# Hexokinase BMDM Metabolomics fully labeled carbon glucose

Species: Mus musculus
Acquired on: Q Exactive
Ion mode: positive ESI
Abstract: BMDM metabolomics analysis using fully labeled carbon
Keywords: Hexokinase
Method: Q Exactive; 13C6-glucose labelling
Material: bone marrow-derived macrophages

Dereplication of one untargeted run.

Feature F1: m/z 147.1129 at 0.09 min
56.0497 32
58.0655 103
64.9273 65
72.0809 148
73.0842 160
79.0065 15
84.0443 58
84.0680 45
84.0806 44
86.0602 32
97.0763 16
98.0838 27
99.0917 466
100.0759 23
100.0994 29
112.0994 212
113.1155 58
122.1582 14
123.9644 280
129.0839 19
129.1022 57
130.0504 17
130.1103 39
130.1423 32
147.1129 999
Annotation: Ion formula C6H15N2O2+; adduct and structure open.
Assigned peaks: 56.0497 C3H6N+; 58.0655 C3H8N+; 72.0809 C4H10N+; 84.0443 C4H6NO+; 84.0806 C5H10N+; 86.0602 C4H8NO+; 99.0917 C5H11N2+; 100.0759 C5H10NO+; 129.1022 C6H13N2O+; 147.1129 C6H15N2O2+ precursor

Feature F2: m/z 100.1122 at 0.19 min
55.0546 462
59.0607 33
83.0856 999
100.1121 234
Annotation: Ion formula C6H14N+; adduct and structure open. Likely class: Organonitrogen compounds.
Assigned peaks: 55.0546 C4H7+; 83.0856 C6H11+; 100.1121 C6H14N+ precursor

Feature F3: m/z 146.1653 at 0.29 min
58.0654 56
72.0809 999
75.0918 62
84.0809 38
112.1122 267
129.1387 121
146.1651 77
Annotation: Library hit: spermidine; C7H19N3; [M+H]+; NCCCCNCCCN. Class: Organonitrogen compounds.
Assigned peaks: 58.0654 C3H8N+; 72.0809 C4H10N+; 75.0918 C3H11N2+; 129.1387 C7H17N2+; 146.1651 C7H20N3+ precursor

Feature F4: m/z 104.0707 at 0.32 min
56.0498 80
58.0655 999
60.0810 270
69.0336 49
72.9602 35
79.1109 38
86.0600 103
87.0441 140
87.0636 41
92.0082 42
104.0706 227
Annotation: Ion formula C4H10NO2+; adduct and structure open.
Assigned peaks: 56.0498 C3H6N+; 58.0655 C3H8N+; 60.0810 C3H10N+; 69.0336 C4H5O+; 86.0600 C4H8NO+; 87.0441 C4H7O2+; 104.0706 C4H10NO2+ precursor

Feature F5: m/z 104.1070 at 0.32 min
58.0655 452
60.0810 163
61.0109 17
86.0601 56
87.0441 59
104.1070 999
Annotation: Ion formula C5H14NO+; adduct and structure open. Likely class: Organonitrogen compounds.
Assigned peaks: 58.0655 C3H8N+; 60.0810 C3H10N+; 104.1070 C5H14NO+ precursor

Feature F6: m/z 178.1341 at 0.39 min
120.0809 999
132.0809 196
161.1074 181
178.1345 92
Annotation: Putatively N-(3-(aminomethyl)benzyl)acetamidine (C10H15N3, [M+H]+): NCc1cccc(CN=C(C)N)c1 Regioisomers cannot be ruled out by MS2. Belongs to Benzene and substituted derivatives.
Assigned peaks: 120.0809 C8H10N+; 132.0809 C9H10N+; 161.1074 C10H13N2+; 178.1345 C10H16N3+ precursor

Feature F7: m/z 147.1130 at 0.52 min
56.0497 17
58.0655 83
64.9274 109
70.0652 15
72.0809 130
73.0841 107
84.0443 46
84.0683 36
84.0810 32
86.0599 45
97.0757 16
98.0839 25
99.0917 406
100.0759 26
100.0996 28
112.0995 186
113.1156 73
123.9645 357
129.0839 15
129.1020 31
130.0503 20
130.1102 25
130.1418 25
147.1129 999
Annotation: Ion formula C6H15N2O2+; adduct and structure open.
Assigned peaks: 56.0497 C3H6N+; 58.0655 C3H8N+; 72.0809 C4H10N+; 84.0443 C4H6NO+; 84.0810 C5H10N+; 86.0599 C4H8NO+; 99.0917 C5H11N2+; 100.0759 C5H10NO+; 129.1020 C6H13N2O+; 147.1129 C6H15N2O2+ precursor

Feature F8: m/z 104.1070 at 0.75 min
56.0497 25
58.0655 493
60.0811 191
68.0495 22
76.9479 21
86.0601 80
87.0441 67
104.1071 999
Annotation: Ion formula C5H14NO+; adduct and structure open. Likely class: Organonitrogen compounds.
Assigned peaks: 56.0497 C3H6N+; 58.0655 C3H8N+; 60.0811 C3H10N+; 104.1071 C5H14NO+ precursor

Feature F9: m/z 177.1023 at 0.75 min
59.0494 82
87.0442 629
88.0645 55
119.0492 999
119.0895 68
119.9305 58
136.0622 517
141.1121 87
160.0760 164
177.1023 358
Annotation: Ion formula C10H13N2O+; adduct and structure open.
Assigned peaks: 59.0494 C3H7O+; 119.0492 C8H7O+; 136.0622 C7H8N2O+•; 160.0760 C10H10NO+; 177.1023 C10H13N2O+ precursor

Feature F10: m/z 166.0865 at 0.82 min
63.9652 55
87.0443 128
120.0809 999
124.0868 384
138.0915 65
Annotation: C9H12NO2+; most likely C9H11NO2 as [M+H]+. No structure assigned.
Assigned peaks: 87.0443 C4H7O2+; 120.0809 C8H10N+; 138.0915 C8H12NO+
Candidates for C9H11NO2 [M+H]+, with the chance of each: Phenylalanine, NC(Cc1ccccc1)C(=O)O 0.27; none of these 0.73

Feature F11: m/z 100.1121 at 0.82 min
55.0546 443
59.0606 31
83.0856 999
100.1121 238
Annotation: Ion formula C6H14N+; adduct and structure open. Likely class: Organonitrogen compounds.
Assigned peaks: 55.0546 C4H7+; 83.0856 C6H11+; 100.1121 C6H14N+ precursor

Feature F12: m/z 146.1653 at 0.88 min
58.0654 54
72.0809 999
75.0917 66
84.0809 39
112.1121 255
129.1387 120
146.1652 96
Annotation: Putatively spermidine (C7H19N3, [M+H]+): NCCCCNCCCN. Belongs to Organic nitrogen compounds / Organonitrogen compounds.
Assigned peaks: 58.0654 C3H8N+; 72.0809 C4H10N+; 75.0917 C3H11N2+; 129.1387 C7H17N2+; 146.1652 C7H20N3+ precursor

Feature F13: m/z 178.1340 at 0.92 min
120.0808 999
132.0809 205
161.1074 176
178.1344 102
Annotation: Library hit: N-(3-(aminomethyl)benzyl)acetamidine; C10H15N3; [M+H]+; CC(N)=NCc1cccc(CN)c1. (Benzenoids / Benzene and substituted derivatives).
Assigned peaks: 120.0808 C8H10N+; 132.0809 C9H10N+; 161.1074 C10H13N2+; 178.1344 C10H16N3+ precursor

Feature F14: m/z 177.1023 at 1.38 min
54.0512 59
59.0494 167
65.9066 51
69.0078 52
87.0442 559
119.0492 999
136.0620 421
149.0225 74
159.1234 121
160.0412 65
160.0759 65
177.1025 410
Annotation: Ion formula C10H13N2O+; adduct and structure open.
Assigned peaks: 59.0494 C3H7O+; 69.0078 C2HN2O+; 119.0492 C8H7O+; 160.0759 C10H10NO+; 177.1025 C10H13N2O+ precursor

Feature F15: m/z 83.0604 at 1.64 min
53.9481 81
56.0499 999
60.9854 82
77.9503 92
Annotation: C4H7N2+; most likely C4H6N2 as [M+H]+. No structure assigned.
Assigned peaks: 56.0499 C3H6N+
Candidates for C4H6N2 [M+H]+, with the chance of each: Fomepizole, Cc1cn[nH]c1 0.41; 1-Methylimidazole, Cn1ccnc1 0.09; 4-methylimidazole, Cc1cnc[nH]1 0.03; none of these 0.47

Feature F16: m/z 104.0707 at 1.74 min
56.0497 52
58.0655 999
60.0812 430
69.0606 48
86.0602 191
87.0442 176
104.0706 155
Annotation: C4H10NO2+; most likely C4H9NO2 as [M+H]+. No structure assigned.
Assigned peaks: 56.0497 C3H6N+; 58.0655 C3H8N+; 60.0812 C3H10N+; 86.0602 C4H8NO+; 87.0442 C4H7O2+; 104.0706 C4H10NO2+ precursor

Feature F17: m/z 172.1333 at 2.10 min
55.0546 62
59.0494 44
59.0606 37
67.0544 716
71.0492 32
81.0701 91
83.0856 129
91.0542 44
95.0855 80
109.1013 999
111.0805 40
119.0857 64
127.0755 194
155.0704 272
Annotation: Ion formula C9H18NO2+; adduct and structure open.
Assigned peaks: 55.0546 C4H7+; 59.0494 C3H7O+; 67.0544 C5H7+; 81.0701 C6H9+; 83.0856 C6H11+; 91.0542 C7H7+; 95.0855 C7H11+; 109.1013 C8H13+; 111.0805 C7H11O+; 119.0857 C9H11+; 127.0755 C7H11O2+

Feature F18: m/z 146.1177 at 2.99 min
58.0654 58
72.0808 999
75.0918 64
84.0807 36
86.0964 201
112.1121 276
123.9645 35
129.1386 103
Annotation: Ion formula C7H16NO2+; adduct and structure open. Likely class: Carboxylic acids and derivatives.
Assigned peaks: 58.0654 C3H8N+; 72.0808 C4H10N+; 86.0964 C5H12N+
